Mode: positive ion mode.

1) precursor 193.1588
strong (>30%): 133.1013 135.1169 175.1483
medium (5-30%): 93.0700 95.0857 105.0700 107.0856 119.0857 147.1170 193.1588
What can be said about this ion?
Likely formula C13H20O ([M+H]+, ion C13H21O+). Confidence 0.80. Elutes at 3.5 min.
Peak formulas, by exact mass: 193.1588 = precursor; 175.1483 = C13H19+ (H2O lost); 147.1170 = C11H15+ (C2H6O lost); 135.1169 = C10H15+ (C3H6O lost); 133.1013 = C10H13+ (C3H8O lost); 119.0857 = C9H11+ (C4H10O lost); 107.0856 = C8H11+ (C5H10O lost); 105.0700 = C8H9+ (C5H12O lost); 95.0857 = C7H11+ (C6H10O lost); 93.0700 = C7H9+
Chance of each structure for C13H20O [M+H]+: Ionone, CC(=O)C=CC1C(C)=CCCC1(C)C, p=10%; 1-(3-methyl-6-prop-1-en-2-ylcyclohex-2-en-1-yl)propan-2-one, C=C(C)C1CCC(C)=CC1CC(C)=O, p=5%; pseudoionone, CC(=O)C=CC=C(C)CCC=C(C)C, p=4%; other, p=81%

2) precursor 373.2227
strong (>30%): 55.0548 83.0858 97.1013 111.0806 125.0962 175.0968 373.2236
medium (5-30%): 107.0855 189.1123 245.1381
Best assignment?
Tentative composition C19H33O7+. Confidence 0.88. Elutes at 3.5 min.
Peak formulas, by exact mass: 373.2236 = precursor; 245.1381 = C12H21O5+; 189.1123 = C9H17O4+; 175.0968 = C8H15O4+; 125.0962 = C8H13O+; 111.0806 = C7H11O+; 107.0855 = C8H11+; 97.1013 = C7H13+; 83.0858 = C6H11+; 55.0548 = C4H7+

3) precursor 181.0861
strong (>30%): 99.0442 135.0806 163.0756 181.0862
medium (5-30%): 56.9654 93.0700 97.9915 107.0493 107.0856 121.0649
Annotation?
The ion is C10H13O3+. Confidence 1.00. Elutes at 3.5 min.
Peak formulas, by exact mass: 181.0862 = precursor; 163.0756 = C10H11O2+ (H2O lost); 135.0806 = C9H11O+ (CH2O2 lost); 121.0649 = C8H9O+ (C2H4O2 lost); 107.0856 = C8H11+ (C2H2O3 lost); 107.0493 = C7H7O+ (C3H6O2 lost); 99.0442 = C5H7O2+ (C5H6O lost); 93.0700 = C7H9+ (C3H4O3 lost)

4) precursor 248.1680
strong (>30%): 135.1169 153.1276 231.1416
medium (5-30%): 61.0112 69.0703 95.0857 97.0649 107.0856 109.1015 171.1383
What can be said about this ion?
The ion is C12H26NO2S+. Confidence 0.98. Elutes at 3.6 min.
Peak formulas, by exact mass: 231.1416 = C12H23O2S+ (NH3 lost); 171.1383 = C10H19O2+ (C2H7NS lost); 153.1276 = C10H17O+ (C2H9NOS lost); 135.1169 = C10H15+; 109.1015 = C8H13+; 107.0856 = C8H11+; 97.0649 = C6H9O+; 95.0857 = C7H11+; 69.0703 = C5H9+; 61.0112 = C2H5S+

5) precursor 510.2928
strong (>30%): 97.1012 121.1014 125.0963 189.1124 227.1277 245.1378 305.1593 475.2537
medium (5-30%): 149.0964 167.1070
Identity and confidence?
Likely formula C23H40O11 ([M+NH4]+, ion C23H44NO11+). Confidence 0.98. Elutes at 3.6 min.
Peak formulas, by exact mass: 475.2537 = C23H39O10+ (H2O + NH3 lost); 305.1593 = C14H25O7+; 245.1378 = C12H21O5+; 227.1277 = C12H19O4+; 189.1124 = C9H17O4+; 167.1070 = C10H15O2+; 149.0964 = C10H13O+; 125.0963 = C8H13O+; 97.1012 = C7H13+

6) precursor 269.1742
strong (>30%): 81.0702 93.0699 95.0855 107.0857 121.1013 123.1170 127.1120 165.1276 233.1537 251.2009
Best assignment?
The ion is C15H25O4+. Confidence 1.00. Elutes at 3.5 min.
Peak formulas, by exact mass: 233.1537 = C15H21O2+ (2 H2O lost); 165.1276 = C11H17O+; 127.1120 = C8H15O+; 123.1170 = C9H15+; 107.0857 = C8H11+; 95.0855 = C7H11+; 93.0699 = C7H9+; 81.0702 = C6H9+

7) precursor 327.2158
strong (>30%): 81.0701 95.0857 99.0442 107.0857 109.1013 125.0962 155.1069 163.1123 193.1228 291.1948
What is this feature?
The ion is C18H31O5+. Confidence 0.96. Elutes at 3.5 min.
Peak formulas, by exact mass: 291.1948 = C18H27O3+ (2 H2O lost); 193.1228 = C12H17O2+; 163.1123 = C11H15O+; 155.1069 = C9H15O2+; 125.0962 = C8H13O+; 109.1013 = C8H13+; 107.0857 = C8H11+; 99.0442 = C5H7O2+; 95.0857 = C7H11+; 81.0701 = C6H9+

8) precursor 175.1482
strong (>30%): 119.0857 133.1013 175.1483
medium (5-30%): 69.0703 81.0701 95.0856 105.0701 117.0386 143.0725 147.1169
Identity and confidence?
The ion is C13H19+. Confidence 1.00. Elutes at 3.5 min.
Peak formulas, by exact mass: 175.1483 = precursor; 147.1169 = C11H15+ (C2H4 lost); 133.1013 = C10H13+ (C3H6 lost); 119.0857 = C9H11+ (C4H8 lost); 105.0701 = C8H9+ (C5H10 lost); 95.0856 = C7H11+ (C6H8 lost); 81.0701 = C6H9+ (C7H10 lost); 69.0703 = C5H9+

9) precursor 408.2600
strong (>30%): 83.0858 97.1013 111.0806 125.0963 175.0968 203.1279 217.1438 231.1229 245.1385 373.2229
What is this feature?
Likely formula C19H34O8 ([M+NH4]+, ion C19H38NO8+). Confidence 0.99. Elutes at 3.5 min.
Peak formulas, by exact mass: 373.2229 = C19H33O7+ (H2O + NH3 lost); 245.1385 = C12H21O5+; 231.1229 = C11H19O5+; 217.1438 = C11H21O4+; 203.1279 = C10H19O4+; 175.0968 = C8H15O4+; 125.0963 = C8H13O+; 111.0806 = C7H11O+; 97.1013 = C7H13+; 83.0858 = C6H11+

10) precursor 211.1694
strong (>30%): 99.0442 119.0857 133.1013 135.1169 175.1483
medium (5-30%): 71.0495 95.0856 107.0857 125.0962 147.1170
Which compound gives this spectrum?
Likely formula C13H22O2 ([M+H]+, ion C13H23O2+). Confidence 0.97. Elutes at 3.5 min.
Peak formulas, by exact mass: 175.1483 = C13H19+ (2 H2O lost); 147.1170 = C11H15+ (C2H8O2 lost); 135.1169 = C10H15+ (C3H8O2 lost); 133.1013 = C10H13+ (C3H10O2 lost); 125.0962 = C8H13O+ (C5H10O lost); 107.0857 = C8H11+; 99.0442 = C5H7O2+; 95.0856 = C7H11+; 71.0495 = C4H7O+

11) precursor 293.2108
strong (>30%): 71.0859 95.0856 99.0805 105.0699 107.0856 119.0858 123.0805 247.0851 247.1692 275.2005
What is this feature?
The ion is C18H29O3+. Confidence 1.00. Elutes at 3.5 min.
Peak formulas, by exact mass: 275.2005 = C18H27O2+ (H2O lost); 247.1692 = C16H23O2+ (C2H6O lost); 123.0805 = C8H11O+; 119.0858 = C9H11+; 107.0856 = C8H11+; 105.0699 = C8H9+; 99.0805 = C6H11O+; 95.0856 = C7H11+; 71.0859 = C5H11+

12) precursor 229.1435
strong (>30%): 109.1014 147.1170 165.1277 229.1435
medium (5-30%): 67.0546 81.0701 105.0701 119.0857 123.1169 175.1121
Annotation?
Level 3: C12H20O4 | [M+H]+ | FA 12:2;O2 or isomer. Elutes at 3.5 min.
Peak formulas, by exact mass: 229.1435 = precursor; 175.1121 = C12H15O+ (3 H2O lost); 165.1277 = C11H17O+ (CH2O2 + H2O lost); 147.1170 = C11H15+ (CH6O4 lost); 123.1169 = C9H15+; 119.0857 = C9H11+; 109.1014 = C8H13+; 105.0701 = C8H9+; 81.0701 = C6H9+; 67.0546 = C5H7+

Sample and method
Species: Homo sapiens
Instrument: Q Exactive
Run details: method: C18 positive ESI, Q Exactive; clinical group: healthy; material: vagina; extract: ethanol-water (9:1)
Project: Amerindians UrbanizationGradient
Repository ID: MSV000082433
